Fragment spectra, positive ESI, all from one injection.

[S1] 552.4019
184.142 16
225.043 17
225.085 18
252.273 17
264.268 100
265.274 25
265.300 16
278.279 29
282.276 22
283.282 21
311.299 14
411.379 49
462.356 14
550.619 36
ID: Fragments are those of a lysophosphatidylethanolamine. Mass fits LPE 23:0, C28H58NO7P, as [M+H]+. RT = 561 s.
Assigned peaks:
  m/z 462.356 C28H48NO4+ (loss of H11O3P)
  m/z 264.268 C18H34N+

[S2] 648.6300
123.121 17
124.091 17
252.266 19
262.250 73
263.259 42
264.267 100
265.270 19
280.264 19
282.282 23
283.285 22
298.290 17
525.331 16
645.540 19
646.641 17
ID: Level 3: Cer 42:2;O2 | C42H81NO3 | [M+H]+. RT = 612 s.
Assigned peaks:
  m/z 280.264 C18H34NO+
  m/z 264.267 C18H34N+

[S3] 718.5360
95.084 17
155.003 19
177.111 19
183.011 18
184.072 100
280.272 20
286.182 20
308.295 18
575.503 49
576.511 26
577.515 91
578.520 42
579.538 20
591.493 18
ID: Composition C39H77NO8P+; not identified further. Class: Glycerophospholipids. RT = 617 s.
Assigned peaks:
  m/z 591.493 C37H68O3P+
  m/z 579.538 C37H71O4+
  m/z 577.515 C37H69O4+
  m/z 576.511 C33H71NO4P+
  m/z 575.503 C37H67O4+
  m/z 308.295 C20H38NO+
  m/z 286.182 C18H24NO2+
  m/z 184.072 C5H15NO4P+

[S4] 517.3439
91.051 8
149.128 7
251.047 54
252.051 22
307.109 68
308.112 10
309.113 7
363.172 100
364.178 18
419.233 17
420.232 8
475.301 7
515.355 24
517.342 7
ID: Ion C31H50O4P+, likely [M+H]+ of C31H49O4P; structure open. Class: Organic phosphoric acids and derivatives. RT = 621 s.
Possible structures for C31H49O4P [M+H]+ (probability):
  CC(C)OP(=O)(Oc1ccc(C(C)(C)C)cc1C(C)(C)C)Oc1ccc(C(C)(C)C)cc1C(C)(C)C (in silico) 0.14
  CCCOP(=O)(Oc1ccc(C(C)(C)C)cc1C(C)(C)C)Oc1ccc(C(C)(C)C)cc1C(C)(C)C (in silico) 0.06
  something else 0.80
Assigned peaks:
  m/z 517.342 precursor
  m/z 475.301 C28H44O4P+ (loss of C3H6)
  m/z 419.233 C24H36O4P+ (loss of C7H14)
  m/z 363.172 C20H28O4P+
  m/z 307.109 C16H20O4P+

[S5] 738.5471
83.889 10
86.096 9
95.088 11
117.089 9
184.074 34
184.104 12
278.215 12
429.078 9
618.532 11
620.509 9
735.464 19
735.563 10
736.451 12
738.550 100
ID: Level 3: PC O-34:5 | C42H76NO7P | [M+H]+. RT = 636 s.
Assigned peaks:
  m/z 738.550 precursor
  m/z 620.509 C41H66NO3+
  m/z 184.074 C5H15NO4P+
  m/z 86.096 C5H12N+

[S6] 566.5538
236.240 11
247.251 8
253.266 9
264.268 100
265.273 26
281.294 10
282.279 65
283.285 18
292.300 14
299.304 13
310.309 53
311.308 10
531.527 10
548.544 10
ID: [M+H]+ of Cer 18:1;O2/18:0, C36H71NO3 (rule-based lipid annotation). RT = 658 s.
Assigned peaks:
  m/z 548.544 C36H70NO2+ (loss of H2O)
  m/z 310.309 C20H40NO+
  m/z 292.300 C20H38N+
  m/z 282.279 C18H36NO+
  m/z 264.268 C18H34N+

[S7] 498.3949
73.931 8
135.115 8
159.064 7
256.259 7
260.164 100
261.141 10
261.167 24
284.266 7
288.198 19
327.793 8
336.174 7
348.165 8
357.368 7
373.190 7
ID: Composition C32H52NO3+; not identified further. RT = 689 s.
Assigned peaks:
  m/z 288.198 C18H26NO2+
  m/z 260.164 C16H22NO2+

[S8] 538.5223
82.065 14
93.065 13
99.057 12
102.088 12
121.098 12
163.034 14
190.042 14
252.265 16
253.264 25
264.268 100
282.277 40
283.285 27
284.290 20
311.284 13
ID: Head-group and chain ions give ceramide: Cer 18:1;O2/16:0, C34H67NO3, [M+H]+. RT = 746 s.
Assigned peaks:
  m/z 282.277 C18H36NO+
  m/z 264.268 C18H34N+
  m/z 82.065 C5H8N+

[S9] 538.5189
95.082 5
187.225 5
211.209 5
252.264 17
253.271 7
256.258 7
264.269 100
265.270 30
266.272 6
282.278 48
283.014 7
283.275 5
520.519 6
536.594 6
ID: Head-group and chain ions give ceramide: Cer 18:1;O2/16:0, C34H67NO3, [M+H]+. Double-bond positions are not determined. RT = 747 s.
Assigned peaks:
  m/z 282.278 C18H36NO+
  m/z 264.269 C18H34N+

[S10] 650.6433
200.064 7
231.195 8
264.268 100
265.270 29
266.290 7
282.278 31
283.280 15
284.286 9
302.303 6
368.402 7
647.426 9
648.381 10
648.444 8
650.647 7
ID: [M+H]+ of Cer 18:1;O2/24:0, C42H83NO3 (rule-based lipid annotation). Double-bond positions are not determined. RT = 765 s.
Assigned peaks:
  m/z 650.647 precursor
  m/z 302.303 C18H40NO2+
  m/z 282.278 C18H36NO+
  m/z 264.268 C18H34N+
  m/z 231.195 C13H27O3+

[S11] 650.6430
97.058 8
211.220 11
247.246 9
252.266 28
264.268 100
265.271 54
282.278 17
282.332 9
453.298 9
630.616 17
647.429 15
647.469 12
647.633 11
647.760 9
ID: Head-group and chain ions give ceramide: Cer 18:1;O2/24:0, C42H83NO3, [M+H]+. RT = 766 s.
Assigned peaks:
  m/z 282.278 C18H36NO+
  m/z 264.268 C18H34N+

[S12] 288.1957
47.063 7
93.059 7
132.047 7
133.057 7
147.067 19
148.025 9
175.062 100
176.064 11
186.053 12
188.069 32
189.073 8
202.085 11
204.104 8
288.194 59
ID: Composition C18H26NO2+; not identified further. Class: Quinolines and derivatives. RT = 781 s.
Assigned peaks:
  m/z 288.194 precursor
  m/z 202.085 C12H12NO2+ (loss of C6H14)

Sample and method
Species named by the depositors: Homo sapiens
MS platform: maXis
Preparation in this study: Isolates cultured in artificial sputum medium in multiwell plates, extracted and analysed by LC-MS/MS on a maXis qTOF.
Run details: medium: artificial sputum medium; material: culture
Title: CF Strains ASM Media
Keywords: Cystic Fibrosis, isolates, pathogen
Accession: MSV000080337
